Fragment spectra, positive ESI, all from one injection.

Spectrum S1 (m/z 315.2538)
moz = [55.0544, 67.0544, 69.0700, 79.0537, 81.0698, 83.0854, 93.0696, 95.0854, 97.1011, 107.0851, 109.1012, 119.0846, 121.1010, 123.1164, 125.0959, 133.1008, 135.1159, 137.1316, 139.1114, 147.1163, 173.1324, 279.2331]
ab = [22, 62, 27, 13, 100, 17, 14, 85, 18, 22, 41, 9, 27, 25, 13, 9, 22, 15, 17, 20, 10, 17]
annotation = ["C4H7+", "C5H7+", "C5H9+", "C6H7+", "C6H9+", "C6H11+", "C7H9+", "C7H11+", "C7H13+", "C8H11+", "C8H13+", "C9H11+", "C9H13+", "C9H15+", "C8H13O+", "C10H13+", "C10H15+", "C10H17+", "C9H15O+", "C11H15+", "C13H17+", ""]
Ion C18H35O4+, likely [M+H]+ of C18H34O4; structure open. Class: Fatty Acyls. Confidence 0.81.

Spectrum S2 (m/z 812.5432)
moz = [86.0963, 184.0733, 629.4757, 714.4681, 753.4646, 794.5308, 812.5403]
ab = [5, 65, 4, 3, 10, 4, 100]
annotation = ["C5H12N+", "C5H15NO4P+", "", "C38H69NO9P+ loss of C6H10O", "", "C44H77NO9P+ loss of H2O", "C44H79NO10P+ precursor"]
The ion is C44H79NO10P+. Class: Glycerophospholipids. Confidence 0.97.

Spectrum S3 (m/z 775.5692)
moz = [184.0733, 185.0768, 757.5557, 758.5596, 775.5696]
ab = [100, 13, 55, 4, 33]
No annotation.

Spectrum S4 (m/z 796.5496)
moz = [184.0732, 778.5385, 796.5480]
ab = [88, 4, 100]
annotation = ["C5H15NO4P+", "C44H77NO8P+ loss of H2O", "C44H79NO9P+ precursor"]
Ion C44H79NO9P+, likely [M+H]+ of C44H78NO9P; structure open. Class: Glycerophospholipids. Confidence 0.96.

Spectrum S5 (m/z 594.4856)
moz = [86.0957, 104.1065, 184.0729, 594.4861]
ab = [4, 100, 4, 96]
annotation = ["C5H12N+", "C5H14NO+", "C5H15NO4P+", "C32H69NO6P+ precursor"]
The ion is C32H69NO6P+. Class: Glycerophospholipids. Confidence 1.00.

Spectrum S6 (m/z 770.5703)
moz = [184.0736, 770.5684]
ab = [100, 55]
annotation = ["C5H15NO4P+", "C43H81NO8P+ precursor"]
Ion C43H81NO8P+, likely [M+H]+ of C43H80NO8P; structure open. Confidence 0.98.

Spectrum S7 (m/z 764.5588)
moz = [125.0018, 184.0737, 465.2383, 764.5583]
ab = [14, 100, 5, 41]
annotation = ["", "C5H15NO4P+", "C25H38O6P+", "C44H79NO7P+ precursor"]
Lipid PC O-36:6 (C44H78NO7P, [M+H]+); chains and positions are not fixed. Confidence 0.91.

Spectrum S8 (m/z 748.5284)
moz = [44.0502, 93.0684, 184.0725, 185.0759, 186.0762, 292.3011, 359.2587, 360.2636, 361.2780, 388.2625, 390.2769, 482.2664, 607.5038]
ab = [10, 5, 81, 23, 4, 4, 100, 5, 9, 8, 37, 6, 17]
annotation = ["C2H6N+", "", "C5H15NO4P+", "", "", "", "C23H35O3+", "", "", "C27H34NO+", "C20H41NO4P+", "C25H41NO6P+", ""]
The ion is C43H75NO7P+. Class: Glycerophospholipids. Confidence 1.00.

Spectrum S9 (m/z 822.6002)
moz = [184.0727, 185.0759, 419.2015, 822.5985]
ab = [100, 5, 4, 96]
annotation = ["C5H15NO4P+", "", "", "C47H85NO8P+ precursor"]
The ion is C47H85NO8P+. Class: Glycerophospholipids. Confidence 0.97.

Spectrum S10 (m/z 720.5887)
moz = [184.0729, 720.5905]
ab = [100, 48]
annotation = ["C5H15NO4P+", "C40H83NO7P+ precursor"]
Level 3: PC O-32:0 | C40H82NO7P | [M+H]+. Sum composition; the individual chains are not resolved.

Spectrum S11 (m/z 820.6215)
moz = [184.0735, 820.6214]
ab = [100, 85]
annotation = ["C5H15NO4P+", "C48H87NO7P+ precursor"]
Ion C48H87NO7P+, likely [M+H]+ of C48H86NO7P; structure open. Class: Glycerophospholipids. Confidence 0.96.

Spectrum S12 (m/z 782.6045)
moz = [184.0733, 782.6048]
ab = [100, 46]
annotation = ["C5H15NO4P+", "C45H85NO7P+ precursor"]
Ion formula probably C45H85NO7P+. Confidence 0.85.

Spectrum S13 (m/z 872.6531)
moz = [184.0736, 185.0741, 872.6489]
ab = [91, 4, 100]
annotation = ["C5H15NO4P+", "", "C52H91NO7P+ precursor"]
Lipid: PC O-44:8 (C52H90NO7P, [M+H]+).

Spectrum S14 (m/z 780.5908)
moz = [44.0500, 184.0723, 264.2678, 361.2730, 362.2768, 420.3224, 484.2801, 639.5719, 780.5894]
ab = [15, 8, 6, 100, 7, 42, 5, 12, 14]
annotation = ["C2H6N+", "C5H15NO4P+", "C18H34N+", "C23H37O3+", "", "C22H47NO4P+", "C25H43NO6P+", "C43H75O3+", "C45H83NO7P+ precursor"]
The ion is C45H83NO7P+. Class: Glycerophospholipids. Confidence 1.00.

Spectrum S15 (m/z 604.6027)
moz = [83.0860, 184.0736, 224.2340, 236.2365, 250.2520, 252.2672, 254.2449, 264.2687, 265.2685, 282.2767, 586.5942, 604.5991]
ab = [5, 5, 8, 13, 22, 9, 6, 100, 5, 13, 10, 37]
annotation = ["C6H11+", "", "", "C16H30N+", "C17H32N+", "C17H34N+", "", "C18H34N+", "", "", "", "C40H78NO2+ precursor"]
The ion is C40H78NO2+. Class: Sphingolipids. Confidence 1.00.

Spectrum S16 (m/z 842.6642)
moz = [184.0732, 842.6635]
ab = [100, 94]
annotation = ["C5H15NO4P+", "C48H93NO8P+ precursor"]
Ion C48H93NO8P+, likely [M+H]+ of C48H92NO8P; structure open. Class: Glycerophospholipids. Confidence 0.99.

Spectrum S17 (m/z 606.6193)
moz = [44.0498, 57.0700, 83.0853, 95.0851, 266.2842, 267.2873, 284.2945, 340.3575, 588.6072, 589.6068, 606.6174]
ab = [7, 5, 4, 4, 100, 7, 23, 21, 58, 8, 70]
annotation = ["", "", "", "C7H11+", "C18H36N+", "", "C18H38NO+", "C22H46NO+", "C40H78NO+ loss of H2O", "", "C40H80NO2+ precursor"]
Level 3: related to Cer 40:1;O2, with -O (-15.9949 Da). (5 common, 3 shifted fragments) That gives C40H79NO2 ([M+H]+). The link is tentative. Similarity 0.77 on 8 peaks.

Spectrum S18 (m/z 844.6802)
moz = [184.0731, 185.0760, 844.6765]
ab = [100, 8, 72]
annotation = ["C5H15NO4P+", "", "C48H95NO8P+ precursor"]
PC 40:1, C48H94NO8P, [M+H]+; phosphatidylcholine by its class-specific fragments. Only the total of carbons and double bonds is known.

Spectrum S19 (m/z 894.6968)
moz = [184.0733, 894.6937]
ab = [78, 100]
annotation = ["C5H15NO4P+", "C52H97NO8P+ precursor"]
Ion C52H97NO8P+, likely [M+H]+ of C52H96NO8P; structure open. Class: Glycerophospholipids. Confidence 0.98.

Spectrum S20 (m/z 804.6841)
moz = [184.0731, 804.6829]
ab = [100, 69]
annotation = ["C5H15NO4P+", "C46H95NO7P+ precursor"]
ether phosphatidylcholine; PC O-38:0; C46H94NO7P; [M+H]+. Sum composition; the individual chains are not resolved.

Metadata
Source: Homo sapiens
MS platform: 6545 Q-TOF LC/MS
Study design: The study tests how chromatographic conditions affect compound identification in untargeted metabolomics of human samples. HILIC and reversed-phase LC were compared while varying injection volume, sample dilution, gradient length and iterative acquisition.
Dose: 50 uL injection
Dataset: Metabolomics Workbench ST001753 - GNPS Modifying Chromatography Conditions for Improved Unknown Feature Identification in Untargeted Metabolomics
